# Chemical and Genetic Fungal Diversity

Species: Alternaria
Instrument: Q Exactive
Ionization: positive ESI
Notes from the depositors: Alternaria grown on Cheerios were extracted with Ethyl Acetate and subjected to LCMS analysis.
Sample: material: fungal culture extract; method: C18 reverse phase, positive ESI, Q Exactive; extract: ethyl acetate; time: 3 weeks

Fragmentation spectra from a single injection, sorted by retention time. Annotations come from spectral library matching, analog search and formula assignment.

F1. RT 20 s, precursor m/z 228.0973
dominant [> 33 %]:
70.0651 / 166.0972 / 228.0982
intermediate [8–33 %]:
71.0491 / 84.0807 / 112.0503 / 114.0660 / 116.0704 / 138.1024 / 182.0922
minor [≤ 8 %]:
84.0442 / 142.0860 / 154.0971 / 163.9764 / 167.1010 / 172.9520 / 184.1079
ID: Likely formula C9H13N3O4 ([M+H]+, ion C9H14N3O4+). Estimated probability 0.78.
Peak formulas, by exact mass: m/z 228.0982 precursor; m/z 184.1079 C8H14N3O2+ (CO2 lost); m/z 182.0922 C8H12N3O2+ (CH2O2 lost); m/z 166.0972 C8H12N3O+ (CH2O3 lost); m/z 154.0971 C7H12N3O+ (C2H2O3 lost); m/z 142.0860 C7H12NO2+ (C2H2N2O2 lost); m/z 138.1024 C7H12N3+ (C2H2O4 lost); m/z 116.0704 C5H10NO2+ (C4H4N2O2 lost); m/z 114.0660 C4H8N3O+ (C5H6O3 lost); m/z 112.0503 C4H6N3O+ (C5H8O3 lost); m/z 84.0807 C5H10N+ (C4H4N2O4 lost); m/z 84.0442 C4H6NO+ (C5H8N2O3 lost); m/z 71.0491 C4H7O+ (C5H7N3O3 lost); m/z 70.0651 C4H8N+ (C5H6N2O4 lost)

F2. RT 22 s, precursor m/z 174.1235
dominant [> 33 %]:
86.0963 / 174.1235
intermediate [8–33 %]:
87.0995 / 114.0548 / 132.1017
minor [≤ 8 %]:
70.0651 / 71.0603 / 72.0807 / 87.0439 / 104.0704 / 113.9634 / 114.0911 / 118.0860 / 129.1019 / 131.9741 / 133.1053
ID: Likely formula C7H15N3O2 ([M+H]+, ion C7H16N3O2+). Likely class: Carboxylic acids and derivatives. Estimated probability 0.92.
Peak formulas, by exact mass: m/z 174.1235 precursor; m/z 132.1017 C6H14NO2+ (CH2N2 lost); m/z 118.0860 C5H12NO2+ (C2H4N2 lost); m/z 114.0911 C6H12NO+ (CH4N2O lost); m/z 114.0548 C5H8NO2+ (C2H8N2 lost); m/z 87.0439 C4H7O2+ (C3H9N3 lost); m/z 86.0963 C5H12N+ (C2H4N2O2 lost); m/z 72.0807 C4H10N+ (C3H6N2O2 lost); m/z 70.0651 C4H8N+ (C3H8N2O2 lost)
Structure candidates for C7H15N3O2 [M+H]+, most likely first: 0.15 N-amidino-leucine, CC(C)CC(NC(=N)N)C(=O)O; 0.06 N-amidino-isoleucine, CCC(C)C(NC(=N)N)C(=O)O; 0.05 CN=C(NC)NCCCC(=O)O (in silico); 0.04 CC(C)C(C(=O)O)N(C)C(=N)N (in silico); 0.70 none of these

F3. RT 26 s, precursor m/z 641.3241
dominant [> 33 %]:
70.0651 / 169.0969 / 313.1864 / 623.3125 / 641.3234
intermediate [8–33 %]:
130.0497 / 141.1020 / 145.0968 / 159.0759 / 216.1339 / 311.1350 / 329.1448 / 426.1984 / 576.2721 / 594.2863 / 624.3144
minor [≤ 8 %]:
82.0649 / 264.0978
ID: Likely formula C27H44N8O10 ([M+H]+, ion C27H45N8O10+). Likely class: Carboxylic acids and derivatives. Estimated probability 0.95.
Peak formulas, by exact mass: m/z 641.3234 precursor; m/z 623.3125 C27H43N8O9+ (H2O lost); m/z 594.2863 C26H40N7O9+ (CH5NO lost); m/z 426.1984 C18H28N5O7+; m/z 313.1864 C14H25N4O4+; m/z 264.0978 C12H14N3O4+; m/z 216.1339 C9H18N3O3+; m/z 169.0969 C8H13N2O2+; m/z 159.0759 C6H11N2O3+; m/z 145.0968 C6H13N2O2+; m/z 141.1020 C7H13N2O+; m/z 130.0497 C5H8NO3+; m/z 82.0649 C5H8N+; m/z 70.0651 C4H8N+

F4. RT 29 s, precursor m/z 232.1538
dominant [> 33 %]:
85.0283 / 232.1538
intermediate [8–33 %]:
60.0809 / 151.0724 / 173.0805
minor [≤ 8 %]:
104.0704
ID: CAR 4:0, C11H21NO4, [M+H]+ (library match). The spectrum gives chain length, not branching or attachment site.
Peak formulas, by exact mass: m/z 232.1538 precursor; m/z 173.0805 C8H13O4+ (C3H9N lost); m/z 85.0283 C4H5O2+ (C7H17NO2 lost); m/z 60.0809 C3H10N+ (C8H12O4 lost)

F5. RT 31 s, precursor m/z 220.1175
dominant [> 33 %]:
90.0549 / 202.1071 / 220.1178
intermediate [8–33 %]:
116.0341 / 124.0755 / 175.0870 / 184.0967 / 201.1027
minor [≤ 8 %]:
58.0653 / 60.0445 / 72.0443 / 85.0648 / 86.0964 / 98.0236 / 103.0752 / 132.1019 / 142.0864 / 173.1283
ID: Neutral formula C9H17NO5 ([M+H]+); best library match pantothenic acid, SMILES C(=O)(O)CCNC(=O)C(O)C(C)(C)CO. (Organic oxygen compounds > Organooxygen compounds).
Peak formulas, by exact mass: m/z 220.1178 precursor; m/z 202.1071 C9H16NO4+ (H2O lost); m/z 184.0967 C9H14NO3+ (2 H2O lost); m/z 142.0864 C7H12NO2+ (C2H6O3 lost); m/z 124.0755 C7H10NO+ (C2H8O4 lost); m/z 116.0341 C4H6NO3+ (C5H12O2 lost); m/z 103.0752 C5H11O2+ (C4H7NO3 lost); m/z 98.0236 C4H4NO2+ (C5H14O3 lost); m/z 90.0549 C3H8NO2+ (C6H10O3 lost); m/z 86.0964 C5H12N+ (C4H6O5 lost); m/z 85.0648 C5H9O+ (C4H9NO4 lost); m/z 72.0443 C3H6NO+ (C6H12O4 lost)

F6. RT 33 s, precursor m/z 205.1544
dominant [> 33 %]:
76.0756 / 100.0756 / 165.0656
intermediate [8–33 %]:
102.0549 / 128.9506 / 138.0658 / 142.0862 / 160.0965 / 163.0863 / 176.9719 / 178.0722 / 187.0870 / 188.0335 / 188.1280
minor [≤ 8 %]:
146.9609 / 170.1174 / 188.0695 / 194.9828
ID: The ion is C9H21N2O3+. Estimated probability 0.98.
Peak formulas, by exact mass: m/z 188.1280 C9H18NO3+ (NH3 lost); m/z 170.1174 C9H16NO2+ (H2O + NH3 lost); m/z 160.0965 C7H14NO3+ (C2H7N lost); m/z 142.0862 C7H12NO2+ (C2H9NO lost); m/z 102.0549 C4H8NO2+ (C5H13NO lost); m/z 100.0756 C5H10NO+ (C4H11NO2 lost); m/z 76.0756 C3H10NO+ (C6H11NO2 lost)

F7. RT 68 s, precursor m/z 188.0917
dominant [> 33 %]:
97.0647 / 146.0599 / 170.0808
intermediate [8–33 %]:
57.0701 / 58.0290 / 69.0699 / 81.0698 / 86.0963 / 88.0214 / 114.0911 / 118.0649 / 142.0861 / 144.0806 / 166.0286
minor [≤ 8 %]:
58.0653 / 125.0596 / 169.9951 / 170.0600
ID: The ion is C8H14NO4+. Estimated probability 0.92.
Peak formulas, by exact mass: m/z 170.0808 C8H12NO3+ (H2O lost); m/z 142.0861 C7H12NO2+ (CH2O2 lost); m/z 125.0596 C7H9O2+ (CH5NO2 lost); m/z 114.0911 C6H12NO+ (C2H2O3 lost); m/z 97.0647 C6H9O+ (C2H5NO3 lost); m/z 86.0963 C5H12N+ (C3H2O4 lost); m/z 81.0698 C6H9+ (C2H5NO4 lost); m/z 69.0699 C5H9+ (C3H5NO4 lost); m/z 58.0653 C3H8N+ (C5H6O4 lost); m/z 58.0290 C2H4NO+ (C6H10O3 lost); m/z 57.0701 C4H9+ (C4H5NO4 lost)

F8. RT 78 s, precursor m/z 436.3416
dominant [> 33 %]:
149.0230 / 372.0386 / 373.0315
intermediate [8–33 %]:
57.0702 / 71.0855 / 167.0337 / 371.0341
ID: Likely formula C26H42O4 ([M+NH4]+, ion C26H46NO4+). Likely class: Benzene and substituted derivatives. Estimated probability 0.98.
Peak formulas, by exact mass: m/z 167.0337 C8H7O4+; m/z 149.0230 C8H5O3+; m/z 71.0855 C5H11+; m/z 57.0702 C4H9+

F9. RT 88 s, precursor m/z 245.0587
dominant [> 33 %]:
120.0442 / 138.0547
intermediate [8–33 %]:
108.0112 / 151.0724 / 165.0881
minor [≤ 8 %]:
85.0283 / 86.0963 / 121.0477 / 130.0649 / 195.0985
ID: Likely formula C9H12N2O4S ([M+H]+, ion C9H13N2O4S+). Estimated probability 0.74.
Peak formulas, by exact mass: m/z 138.0547 C7H8NO2+ (C2H5NO2S lost); m/z 130.0649 C9H8N+ (H5NO4S lost); m/z 120.0442 C7H6NO+ (C2H7NO3S lost); m/z 108.0112 C2H6NO2S+ (C7H7NO2 lost); m/z 85.0283 C4H5O2+ (C5H8N2O2S lost)

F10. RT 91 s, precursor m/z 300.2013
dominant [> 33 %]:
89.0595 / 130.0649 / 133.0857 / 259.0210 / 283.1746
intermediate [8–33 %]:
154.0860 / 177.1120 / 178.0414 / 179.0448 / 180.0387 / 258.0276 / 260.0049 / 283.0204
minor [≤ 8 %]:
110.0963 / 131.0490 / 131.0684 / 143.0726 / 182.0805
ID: The ion is C12H30NO7+. Estimated probability 0.99.
Peak formulas, by exact mass: m/z 283.1746 C12H27O7+ (NH3 lost); m/z 154.0860 C8H12NO2+ (C4H18O5 lost); m/z 133.0857 C6H13O3+ (C6H17NO4 lost); m/z 131.0490 C9H7O+ (C3H23NO6 lost); m/z 89.0595 C4H9O2+

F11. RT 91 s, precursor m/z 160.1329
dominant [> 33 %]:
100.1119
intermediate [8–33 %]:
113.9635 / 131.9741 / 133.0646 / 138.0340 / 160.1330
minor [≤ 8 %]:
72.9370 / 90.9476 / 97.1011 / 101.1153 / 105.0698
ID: The ion is C8H18NO2+. Likely class: Carboxylic acids and derivatives. Estimated probability 1.00.
Peak formulas, by exact mass: m/z 160.1330 precursor; m/z 100.1119 C6H14N+ (C2H4O2 lost)

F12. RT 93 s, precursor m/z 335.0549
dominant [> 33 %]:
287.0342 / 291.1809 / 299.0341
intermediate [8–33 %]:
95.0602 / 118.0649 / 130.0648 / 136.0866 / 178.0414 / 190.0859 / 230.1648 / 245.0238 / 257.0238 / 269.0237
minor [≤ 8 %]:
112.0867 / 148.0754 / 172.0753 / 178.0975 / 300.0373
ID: Likely formula C13H16Cl2N2O4 ([M+H]+, ion C13H17Cl2N2O4+). Likely class: Benzene and substituted derivatives. Estimated probability 0.95.
Peak formulas, by exact mass: m/z 299.0341 C13H13Cl2N2O2+ (2 H2O lost); m/z 287.0342 C12H13Cl2N2O2+ (CH4O2 lost); m/z 269.0237 C12H11Cl2N2O+ (CH6O3 lost); m/z 257.0238 C11H11Cl2N2O+ (C2H6O3 lost); m/z 245.0238 C10H11Cl2N2O+ (C3H6O3 lost); m/z 190.0859 C11H12NO2+ (C2H5Cl2NO2 lost); m/z 178.0414 C10H9ClN+ (C3H8ClNO4 lost); m/z 172.0753 C11H10NO+ (C2H7Cl2NO3 lost); m/z 148.0754 C9H10NO+ (C4H7Cl2NO3 lost); m/z 130.0648 C9H8N+; m/z 118.0649 C8H8N+; m/z 95.0602 C5H7N2+
Structure candidates for C13H16Cl2N2O4 [M+H]+, most likely first: 0.44 CC(=O)Nc1ccc(C(O)C(CO)NC(=O)C(Cl)Cl)cc1; 0.56 none of these

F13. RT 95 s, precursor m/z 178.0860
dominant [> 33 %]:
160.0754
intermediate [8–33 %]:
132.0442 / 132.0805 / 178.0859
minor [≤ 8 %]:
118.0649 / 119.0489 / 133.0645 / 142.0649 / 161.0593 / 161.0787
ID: Level 3: related to the [M+H]+ ion of N-Methylanthranilic Acid, CNc1ccccc1C(=O)O, with +C2H2 (+26.0157 Da). Likely C10H11NO2, observed as [M+H]+. The formula is firmer than the structure.
Peak formulas, by exact mass: m/z 178.0859 precursor; m/z 160.0754 C10H10NO+ (H2O lost); m/z 142.0649 C10H8N+ (2 H2O lost); m/z 133.0645 C9H9O+ (CH3NO lost); m/z 132.0805 C9H10N+ (CH2O2 lost); m/z 132.0442 C8H6NO+ (C2H6O lost)

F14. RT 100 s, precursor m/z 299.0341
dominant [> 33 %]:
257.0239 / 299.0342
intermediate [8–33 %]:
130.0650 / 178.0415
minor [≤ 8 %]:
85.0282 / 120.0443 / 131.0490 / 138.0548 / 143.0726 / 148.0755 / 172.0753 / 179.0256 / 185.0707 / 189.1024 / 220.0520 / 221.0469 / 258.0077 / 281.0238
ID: The ion is C13H13Cl2N2O2+. Estimated probability 0.93.
Peak formulas, by exact mass: m/z 299.0342 precursor; m/z 281.0238 C13H11Cl2N2O+ (H2O lost); m/z 258.0077 C11H10Cl2NO2+ (C2H3N lost); m/z 257.0239 C11H11Cl2N2O+ (C2H2O lost); m/z 221.0469 C11H10ClN2O+ (C2H3ClO lost); m/z 220.0520 C12H11ClNO+ (CH2ClNO lost); m/z 189.1024 C11H13N2O+ (C2Cl2O lost); m/z 185.0707 C11H9N2O+ (C2H4Cl2O lost); m/z 179.0256 C10H8ClO+ (C3H5ClN2O lost); m/z 178.0415 C10H9ClN+ (C3H4ClNO2 lost); m/z 172.0753 C11H10NO+ (C2H3Cl2NO lost); m/z 148.0755 C9H10NO+ (C4H3Cl2NO lost); m/z 138.0548 C7H8NO2+ (C6H5Cl2N lost); m/z 131.0490 C9H7O+ (C4H6Cl2N2O lost); m/z 130.0650 C9H8N+ (C4H5Cl2NO2 lost); m/z 120.0443 C7H6NO+ (C6H7Cl2NO lost)

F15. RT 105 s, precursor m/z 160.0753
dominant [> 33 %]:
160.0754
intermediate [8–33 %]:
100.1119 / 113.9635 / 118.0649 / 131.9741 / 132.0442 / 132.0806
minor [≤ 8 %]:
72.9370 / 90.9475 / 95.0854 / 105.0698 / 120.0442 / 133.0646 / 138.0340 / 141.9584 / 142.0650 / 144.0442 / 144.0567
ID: The ion is C10H10NO+. Estimated probability 0.93.
Peak formulas, by exact mass: m/z 160.0754 precursor; m/z 144.0442 C9H6NO+ (CH4 lost); m/z 142.0650 C10H8N+ (H2O lost); m/z 133.0646 C9H9O+ (HCN lost); m/z 132.0806 C9H10N+ (CO lost); m/z 132.0442 C8H6NO+ (C2H4 lost); m/z 120.0442 C7H6NO+ (C3H4 lost); m/z 118.0649 C8H8N+ (C2H2O lost); m/z 105.0698 C8H9+ (C2HNO lost)

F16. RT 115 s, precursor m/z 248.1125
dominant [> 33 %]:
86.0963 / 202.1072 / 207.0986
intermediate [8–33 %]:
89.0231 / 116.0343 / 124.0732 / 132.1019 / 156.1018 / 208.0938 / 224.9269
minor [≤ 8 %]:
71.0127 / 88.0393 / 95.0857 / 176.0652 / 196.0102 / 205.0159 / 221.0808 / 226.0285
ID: Likely formula C10H17NO6 ([M+H]+, ion C10H18NO6+). Estimated probability 0.98.
Peak formulas, by exact mass: m/z 202.1072 C9H16NO4+ (CH2O2 lost); m/z 156.1018 C8H14NO2+ (C2H4O4 lost); m/z 132.1019 C6H14NO2+ (C4H4O4 lost); m/z 116.0343 C4H6NO3+ (C6H12O3 lost); m/z 89.0231 C3H5O3+ (C7H13NO3 lost); m/z 88.0393 C3H6NO2+ (C7H12O4 lost); m/z 86.0963 C5H12N+ (C5H6O6 lost); m/z 71.0127 C3H3O2+ (C7H15NO4 lost)

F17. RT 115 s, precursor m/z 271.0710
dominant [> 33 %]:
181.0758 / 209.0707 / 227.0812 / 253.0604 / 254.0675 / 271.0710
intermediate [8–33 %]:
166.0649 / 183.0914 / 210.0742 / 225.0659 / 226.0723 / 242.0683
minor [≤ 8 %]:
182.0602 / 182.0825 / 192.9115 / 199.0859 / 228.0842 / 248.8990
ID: Likely formula C14H10N2O4 ([M+H]+, ion C14H11N2O4+). Estimated probability 0.88.
Peak formulas, by exact mass: m/z 271.0710 precursor; m/z 254.0675 C14H10N2O3+•; m/z 253.0604 C14H9N2O3+ (H2O lost); m/z 242.0683 C13H10N2O3+•; m/z 227.0812 C13H11N2O2+ (CO2 lost); m/z 225.0659 C13H9N2O2+ (CH2O2 lost); m/z 209.0707 C13H9N2O+ (CH2O3 lost); m/z 199.0859 C12H11N2O+ (C2O3 lost); m/z 183.0914 C12H11N2+ (C2O4 lost); m/z 182.0602 C12H8NO+ (C2H3NO3 lost); m/z 181.0758 C12H9N2+ (C2H2O4 lost); m/z 166.0649 C12H8N+ (C2H3NO4 lost)
Structure candidates for C14H10N2O4 [M+H]+, most likely first: 0.18 5,10-dihydrophenazine-2,7-dicarboxylic acid, O=C(O)c1ccc2c(c1)Nc1ccc(C(=O)O)cc1N2; 0.12 5,5a-dihydrophenazine-1,6-dicarboxylic acid, O=C(O)C1=CC=CC2=Nc3c(cccc3C(=O)O)NC12; 0.06 10H-phenazine-1,5-dicarboxylic acid, O=C(O)c1cccc2c1Nc1ccccc1N2C(=O)O; 0.03 1,10-phenanthroline-1,10-dicarboxylic acid, O=C(O)N1C=CC=c2ccc3c(c21)N(C(=O)O)C=CC=3; 0.61 none of these

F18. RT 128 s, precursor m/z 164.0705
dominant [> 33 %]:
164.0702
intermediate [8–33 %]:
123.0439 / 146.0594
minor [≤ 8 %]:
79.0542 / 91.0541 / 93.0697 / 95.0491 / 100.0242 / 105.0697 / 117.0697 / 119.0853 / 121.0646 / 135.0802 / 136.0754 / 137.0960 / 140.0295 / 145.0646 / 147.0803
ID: The ion is C9H10NO2+. Estimated probability 0.97.
Peak formulas, by exact mass: m/z 164.0702 precursor; m/z 146.0594 C9H8NO+ (H2O lost); m/z 136.0754 C8H10NO+ (CO lost); m/z 123.0439 C7H7O2+ (C2H3N lost); m/z 121.0646 C8H9O+ (HNCO lost); m/z 105.0697 C8H9+ (CHNO2 lost); m/z 95.0491 C6H7O+ (C3H3NO lost); m/z 93.0697 C7H9+ (C2HNO2 lost); m/z 91.0541 C7H7+ (C2H3NO2 lost); m/z 79.0542 C6H7+ (C3H3NO2 lost)

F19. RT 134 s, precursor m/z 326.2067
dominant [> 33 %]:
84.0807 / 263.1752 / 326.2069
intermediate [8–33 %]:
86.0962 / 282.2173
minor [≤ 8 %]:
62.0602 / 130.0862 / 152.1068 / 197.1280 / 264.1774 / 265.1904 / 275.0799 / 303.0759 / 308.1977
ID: The ion is C16H28N3O4+. Likely class: Carboxylic acids and derivatives. Estimated probability 0.99.
Peak formulas, by exact mass: m/z 326.2069 precursor; m/z 282.2173 C15H28N3O2+ (CO2 lost); m/z 265.1904 C15H25N2O2+ (CH3NO2 lost); m/z 263.1752 C15H23N2O2+ (CH5NO2 lost); m/z 197.1280 C10H17N2O2+ (C6H11NO2 lost); m/z 152.1068 C9H14NO+ (C7H14N2O3 lost); m/z 130.0862 C6H12NO2+ (C10H16N2O2 lost); m/z 86.0962 C5H12N+; m/z 84.0807 C5H10N+; m/z 62.0602 C2H8NO+

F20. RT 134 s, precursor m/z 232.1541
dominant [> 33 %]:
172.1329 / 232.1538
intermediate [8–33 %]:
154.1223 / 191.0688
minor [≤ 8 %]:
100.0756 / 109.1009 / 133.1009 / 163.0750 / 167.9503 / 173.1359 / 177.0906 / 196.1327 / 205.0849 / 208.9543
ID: The ion is C11H22NO4+. Estimated probability 1.00.
Peak formulas, by exact mass: m/z 232.1538 precursor; m/z 196.1327 C11H18NO2+ (2 H2O lost); m/z 172.1329 C9H18NO2+ (C2H4O2 lost); m/z 154.1223 C9H16NO+ (C2H6O3 lost); m/z 133.1009 C10H13+ (CH9NO4 lost); m/z 109.1009 C8H13+ (C3H9NO4 lost); m/z 100.0756 C5H10NO+ (C6H12O3 lost)

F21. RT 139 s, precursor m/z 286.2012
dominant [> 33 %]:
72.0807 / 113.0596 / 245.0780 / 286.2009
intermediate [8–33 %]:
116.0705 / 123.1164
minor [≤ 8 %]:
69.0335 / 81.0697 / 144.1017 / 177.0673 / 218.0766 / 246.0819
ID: The ion is C15H28NO4+. Estimated probability 0.98.
Peak formulas, by exact mass: m/z 286.2009 precursor; m/z 123.1164 C9H15+ (C6H13NO4 lost); m/z 116.0705 C5H10NO2+ (C10H18O2 lost); m/z 113.0596 C6H9O2+ (C9H19NO2 lost); m/z 72.0807 C4H10N+; m/z 69.0335 C4H5O+

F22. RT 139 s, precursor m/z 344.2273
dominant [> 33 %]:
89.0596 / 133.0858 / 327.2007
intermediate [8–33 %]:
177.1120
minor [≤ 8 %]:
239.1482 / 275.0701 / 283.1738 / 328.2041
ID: Best structure, with high confidence: heptaethylene glycol, OCCOCCOCCOCCOCCOCCOCCO (C14H30O8, [M+NH4]+). Likely class: Organooxygen compounds. Estimated probability 0.96.
Peak formulas, by exact mass: m/z 327.2007 C14H31O8+ (NH3 lost); m/z 177.1120 C8H17O4+ (C6H17NO4 lost); m/z 133.0858 C6H13O3+; m/z 89.0596 C4H9O2+
Structure candidates for C14H30O8 [M+NH4]+, most likely first: 0.96 heptaethylene glycol, OCCOCCOCCOCCOCCOCCOCCO; 0.04 none of these

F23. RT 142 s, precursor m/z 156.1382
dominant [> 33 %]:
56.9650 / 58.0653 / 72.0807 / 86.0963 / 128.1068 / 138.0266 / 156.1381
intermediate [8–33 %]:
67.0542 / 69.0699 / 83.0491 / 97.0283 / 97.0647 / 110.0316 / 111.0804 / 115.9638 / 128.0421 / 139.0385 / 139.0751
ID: The ion is C9H18NO+. Estimated probability 0.98.
Peak formulas, by exact mass: m/z 156.1381 precursor; m/z 128.1068 C7H14NO+ (C2H4 lost); m/z 111.0804 C7H11O+ (C2H7N lost); m/z 97.0647 C6H9O+ (C3H9N lost); m/z 86.0963 C5H12N+ (C4H6O lost); m/z 83.0491 C5H7O+ (C4H11N lost); m/z 72.0807 C4H10N+ (C5H8O lost); m/z 69.0699 C5H9+ (C4H9NO lost); m/z 67.0542 C5H7+ (C4H11NO lost); m/z 58.0653 C3H8N+ (C6H10O lost)
Structure candidates for C9H17NO [M+H]+, most likely first: 0.26 Triacetonamine, CC1(C)CC(=O)CC(C)(C)N1; 0.74 none of these

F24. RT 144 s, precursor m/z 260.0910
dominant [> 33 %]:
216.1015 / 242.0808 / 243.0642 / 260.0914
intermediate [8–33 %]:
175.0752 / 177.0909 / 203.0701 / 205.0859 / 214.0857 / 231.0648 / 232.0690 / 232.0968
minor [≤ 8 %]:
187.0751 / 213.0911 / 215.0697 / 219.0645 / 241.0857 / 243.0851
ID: Likely formula C14H13NO4 ([M+H]+, ion C14H14NO4+). Estimated probability 0.75.
Peak formulas, by exact mass: m/z 260.0914 precursor; m/z 243.0642 C14H11O4+ (NH3 lost); m/z 242.0808 C14H12NO3+ (H2O lost); m/z 232.0968 C13H14NO3+ (CO lost); m/z 231.0648 C13H11O4+ (CH3N lost); m/z 219.0645 C12H11O4+ (C2H3N lost); m/z 216.1015 C13H14NO2+ (CO2 lost); m/z 215.0697 C13H11O3+ (CH3NO lost); m/z 214.0857 C13H12NO2+ (CH2O2 lost); m/z 205.0859 C12H13O3+ (C2HNO lost); m/z 203.0701 C12H11O3+ (C2H3NO lost); m/z 187.0751 C12H11O2+ (C2H3NO2 lost); m/z 177.0909 C11H13O2+ (C3HNO2 lost); m/z 175.0752 C11H11O2+ (C3H3NO2 lost)

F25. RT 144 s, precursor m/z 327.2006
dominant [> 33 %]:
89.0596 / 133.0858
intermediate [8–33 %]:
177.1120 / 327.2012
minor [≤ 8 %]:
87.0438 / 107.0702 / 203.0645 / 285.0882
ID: Best structure, with high confidence: heptaethylene glycol, OCCOCCOCCOCCOCCOCCOCCO (C14H30O8, [M+H]+). Likely class: Organooxygen compounds. Estimated probability 0.97.
Peak formulas, by exact mass: m/z 327.2012 precursor; m/z 177.1120 C8H17O4+ (C6H14O4 lost); m/z 133.0858 C6H13O3+ (C8H18O5 lost); m/z 89.0596 C4H9O2+
Structure candidates for C14H30O8 [M+H]+, most likely first: 0.97 heptaethylene glycol, OCCOCCOCCOCCOCCOCCOCCO; 0.03 none of these

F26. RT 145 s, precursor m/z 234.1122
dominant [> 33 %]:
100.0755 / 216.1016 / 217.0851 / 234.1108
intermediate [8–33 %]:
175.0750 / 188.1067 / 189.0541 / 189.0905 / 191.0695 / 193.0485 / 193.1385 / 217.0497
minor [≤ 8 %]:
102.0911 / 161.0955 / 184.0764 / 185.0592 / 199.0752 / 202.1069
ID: The ion is C13H16NO3+. Estimated probability 0.98.
Peak formulas, by exact mass: m/z 234.1108 precursor; m/z 217.0851 C13H13O3+ (NH3 lost); m/z 216.1016 C13H14NO2+ (H2O lost); m/z 199.0752 C13H11O2+ (H2O + NH3 lost); m/z 191.0695 C11H11O3+ (C2H5N lost); m/z 189.0905 C12H13O2+ (CH3NO lost); m/z 189.0541 C11H9O3+ (C2H7N lost); m/z 188.1067 C12H14NO+ (CH2O2 lost); m/z 185.0592 C12H9O2+ (CH7NO lost); m/z 184.0764 C12H10NO+ (CH6O2 lost); m/z 175.0750 C11H11O2+ (C2H5NO lost); m/z 161.0955 C11H13O+ (C2H3NO2 lost); m/z 102.0911 C5H12NO+ (C8H4O2 lost); m/z 100.0755 C5H10NO+ (C8H6O2 lost)

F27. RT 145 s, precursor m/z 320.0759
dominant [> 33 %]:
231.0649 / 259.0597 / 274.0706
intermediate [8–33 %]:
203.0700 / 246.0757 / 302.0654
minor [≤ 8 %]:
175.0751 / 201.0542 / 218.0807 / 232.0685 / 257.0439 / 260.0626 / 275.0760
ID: Likely formula C15H13NO7 ([M+H]+, ion C15H14NO7+). Estimated probability 0.96.
Peak formulas, by exact mass: m/z 302.0654 C15H12NO6+ (H2O lost); m/z 274.0706 C14H12NO5+ (CH2O2 lost); m/z 259.0597 C14H11O5+ (CH3NO2 lost); m/z 246.0757 C13H12NO4+ (C2H2O3 lost); m/z 231.0649 C13H11O4+ (C2H3NO3 lost); m/z 203.0700 C12H11O3+ (C3H3NO4 lost); m/z 175.0751 C11H11O2+ (C4H3NO5 lost)

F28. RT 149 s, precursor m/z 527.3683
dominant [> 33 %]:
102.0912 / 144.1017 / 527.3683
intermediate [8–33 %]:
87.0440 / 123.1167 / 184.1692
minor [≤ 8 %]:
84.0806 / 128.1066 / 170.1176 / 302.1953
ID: Likely formula C28H50N2O7 ([M+H]+, ion C28H51N2O7+). Estimated probability 0.91.
Peak formulas, by exact mass: m/z 527.3683 precursor; m/z 302.1953 C15H28NO5+; m/z 184.1692 C11H22NO+; m/z 170.1176 C9H16NO2+; m/z 144.1017 C7H14NO2+; m/z 128.1066 C7H14NO+; m/z 123.1167 C9H15+; m/z 102.0912 C5H12NO+; m/z 87.0440 C4H7O2+; m/z 84.0806 C5H10N+
Structure candidates for C28H50N2O7 [M+H]+, most likely first: 0.13 CC(=O)OCCN1C(C)(C)CC(OC(=O)CCC(=O)OC2CC(C)(C)N(CCO)C(C)(C)C2)CC1(C)C (in silico); 0.87 none of these

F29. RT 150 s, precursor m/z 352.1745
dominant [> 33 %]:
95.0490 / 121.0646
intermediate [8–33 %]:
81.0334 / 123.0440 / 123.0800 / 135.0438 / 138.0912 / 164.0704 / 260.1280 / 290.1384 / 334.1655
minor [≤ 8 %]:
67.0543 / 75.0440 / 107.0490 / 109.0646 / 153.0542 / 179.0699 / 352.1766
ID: Likely formula C18H25NO6 ([M+H]+, ion C18H26NO6+). Likely class: Phenols. Estimated probability 0.92.
Peak formulas, by exact mass: m/z 352.1766 precursor; m/z 334.1655 C18H24NO5+ (H2O lost); m/z 290.1384 C16H20NO4+ (C2H6O2 lost); m/z 260.1280 C15H18NO3+ (C3H8O3 lost); m/z 179.0699 C10H11O3+ (C8H15NO3 lost); m/z 164.0704 C9H10NO2+ (C9H16O4 lost); m/z 153.0542 C8H9O3+ (C10H17NO3 lost); m/z 138.0912 C8H12NO+; m/z 135.0438 C8H7O2+; m/z 123.0800 C8H11O+; m/z 123.0440 C7H7O2+; m/z 121.0646 C8H9O+; m/z 109.0646 C7H9O+; m/z 107.0490 C7H7O+; m/z 95.0490 C6H7O+; m/z 81.0334 C5H5O+; m/z 75.0440 C3H7O2+; m/z 67.0543 C5H7+
Structure candidates for C18H25NO6 [M+H]+, most likely first: 0.21 CC(O)C(O)C(O)C(O)C=CC=CC(=O)NCCc1ccc(O)cc1 (in silico); 0.79 none of these
